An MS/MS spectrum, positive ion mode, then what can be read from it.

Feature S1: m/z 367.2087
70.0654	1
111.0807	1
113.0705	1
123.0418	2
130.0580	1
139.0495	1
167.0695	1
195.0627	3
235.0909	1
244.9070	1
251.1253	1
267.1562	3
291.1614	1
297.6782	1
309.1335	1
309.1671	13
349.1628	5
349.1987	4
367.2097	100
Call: Ion C18H32NaO6+, likely [M+Na]+ of C18H32O6; structure open. Estimated probability 0.92. Retention time: 2.5 min.
Assigned peaks: 367.2097 C18H32NaO6+ (precursor); 349.1987 C18H30NaO5+ loss of H2O; 309.1671 C15H26NaO5+ loss of C3H6O; 267.1562 C13H24NaO4+; 251.1253 C12H20NaO4+; 195.0627 C8H12NaO4+; 167.0695 C9H11O3+; 123.0418 C5H8NaO2+; 111.0807 C7H11O+

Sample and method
Sample origin: Homo sapiens
MS platform: Q Exactive
Preparation in this study: Dry swabs extracted with ethanol-water or methanol-water, with sulfa drug internal standards; reverse-phase C18 LC-MS on Q Exactive, positive electrospray.
Sample: treatment: bacteriophage therapy with antibiotics; extract: ethanol-water (1:1); method: C18 reverse phase, positive ESI, Q Exactive; material: skin swab; clinical group: Staphylococcus aureus device infection; time: day 11
Data set: Bacteriophage
MassIVE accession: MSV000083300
